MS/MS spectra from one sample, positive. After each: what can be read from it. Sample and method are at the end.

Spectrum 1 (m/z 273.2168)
156.1742 100.0 = C10H22N+
273.2172 22.5 = precursor
157.1779 11.5
86.0965 10.8 = C5H12N+
70.0653 7.8 = C4H8N+
253.1656 6.8
112.0871 4.7
97.1011 4.5 = C7H13+
271.7053 4.3
Ion C14H29N2O3+, likely [M+H]+ of C14H28N2O3; structure open. Likely class: Carboxylic acids and derivatives. (p = 0.98). It comes off at 474 s.
Possible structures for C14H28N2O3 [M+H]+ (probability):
- CCCCCCCCCC(N)CC(=O)NCC(=O)O (in silico), p=0.21
- something else, p=0.79

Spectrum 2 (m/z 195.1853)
195.1851 100.0 = precursor
109.0758 56.3 = C6H9N2+ loss of C6H14
152.1304 39.5
139.1228 2.7 = C8H15N2+ loss of C4H8
Composition C12H23N2+; not identified further. Likely class: Azoles. (p = 1.00). It comes off at 398 s.

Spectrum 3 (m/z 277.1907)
277.1910 100.0 = precursor
231.1859 38.5 = C15H23N2+ loss of CH2O2
150.1279 25.3 = C10H16N+
94.0653 14.5 = C6H8N+
173.1074 7.4 = C11H13N2+
148.1119 6.1 = C10H14N+
188.1314 5.1 = C12H16N2+•
161.1079 4.3 = C10H13N2+
176.1307 3.6
105.0707 2.7 = C8H9+
108.0814 1.9 = C7H10N+
Composition C16H25N2O2+; not identified further. (p = 0.99). It comes off at 498 s.

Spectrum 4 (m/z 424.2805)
424.2807 100.0 = precursor
110.0714 93.1 = C5H8N3+
156.0766 29.9 = C6H10N3O2+
95.0603 8.0 = C5H7N2+
111.0752 6.5
113.0963 6.2 = C7H13O+
83.0602 4.6 = C4H7N2+
Ion C22H38N3O5+, likely [M+H]+ of C22H37N3O5; structure open. (p = 0.96). It comes off at 461 s.
Possible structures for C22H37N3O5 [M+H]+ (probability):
- O=C(O)CCCCCCCCCCCCCCC(=O)NC(Cc1cnc[nH]1)C(=O)O (in silico), p=0.13
- CCCCCCCC(=O)OCCCCCCCC(=O)NC(Cc1cnc[nH]1)C(=O)O (in silico), p=0.03
- something else, p=0.84

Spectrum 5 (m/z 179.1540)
179.1540 100.0 = precursor
136.0993 53.3 = C8H12N2+•
123.0913 18.8 = C7H11N2+ loss of C4H8
95.0602 6.8 = C5H7N2+ loss of C6H12
107.0605 4.5 = C6H7N2+ loss of C5H12
165.1369 2.3
81.0448 2.2 = C4H5N2+ loss of C7H14
Ion C11H19N2+, likely [M+H]+ of C11H18N2; structure open. (p = 0.75). It comes off at 334 s.

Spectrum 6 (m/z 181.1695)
181.1696 100.0 = precursor
123.0916 46.3 = C7H11N2+ loss of C4H10
138.1147 35.4
179.1538 26.6
136.0997 12.5
165.1386 9.4 = C10H17N2+ loss of CH4
95.0604 5.2 = C5H7N2+ loss of C6H14
Ion C11H21N2+, likely [M+H]+ of C11H20N2; structure open. (p = 0.82). It comes off at 340 s.
Possible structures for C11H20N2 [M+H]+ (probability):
- 2,5-bis(2-methylpropyl)-1H-imidazole, CC(C)Cc1cnc(CC(C)C)[nH]1, p=0.08
- 2,5-dibutyl-1H-imidazole, CCCCc1cnc(CCCC)[nH]1, p=0.08
- something else, p=0.84

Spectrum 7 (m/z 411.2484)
411.2486 100.0 = precursor
125.0340 37.9 = C5H5N2O2+
97.0396 35.8 = C4H5N2O+
143.0450 23.2 = C5H7N2O3+
215.1397 15.2 = C10H19N2O3+
105.0699 9.4 = C8H9+
70.0657 8.9 = C4H8N+
170.1532 5.7 = C10H20NO+
81.0690 5.5 = C6H9+
Composition C21H35N2O6+; not identified further. (p = 0.92). It comes off at 491 s.

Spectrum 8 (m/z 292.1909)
105.0699 100.0 = C8H9+
292.1903 41.5 = precursor
134.0964 8.4 = C9H12N+
79.0542 5.3 = C6H7+
Composition C17H26NO3+; not identified further. (p = 0.98). It comes off at 394 s.

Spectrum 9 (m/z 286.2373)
100.1120 100.0 = C6H14N+
114.1278 21.7 = C7H16N+
286.2378 21.1 = precursor
158.1174 19.4 = C8H16NO2+
172.1328 19.1 = C9H18NO2+
140.1068 6.8 = C8H14NO+
95.0855 6.4 = C7H11+
Composition C16H32NO3+; not identified further. (p = 0.98). It comes off at 480 s.

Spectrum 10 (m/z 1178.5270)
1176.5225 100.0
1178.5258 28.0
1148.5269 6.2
Not annotated. It comes off at 448 s.

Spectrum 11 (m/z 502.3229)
86.0964 100.0 = C5H12N+
173.1284 18.5 = C8H17N2O2+
502.3229 16.1 = precursor
314.2079 10.9 = C15H28N3O4+
201.1227 9.1 = C9H17N2O3+
296.1951 9.0
120.0807 7.0 = C8H10N+
156.0775 4.1 = C6H10N3O2+
Ion C23H44N5O7+, likely [M+H]+ of C23H43N5O7; structure open. Likely class: Polypeptides. (p = 0.98). It comes off at 395 s.

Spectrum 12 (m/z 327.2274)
130.0861 100.0 = C6H12NO2+
86.0965 27.8 = C5H12N+
70.0652 14.7 = C4H8N+
198.1490 9.6 = C11H20NO2+
170.1536 8.7 = C10H20NO+
Composition C17H31N2O4+; not identified further. Likely class: Carboxylic acids and derivatives. (p = 1.00). It comes off at 512 s.

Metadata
Source: Pseudoalteromonas
Instrument: impact II
Strain: DL2-H3
Extract: Wet
Medium: agar
Title: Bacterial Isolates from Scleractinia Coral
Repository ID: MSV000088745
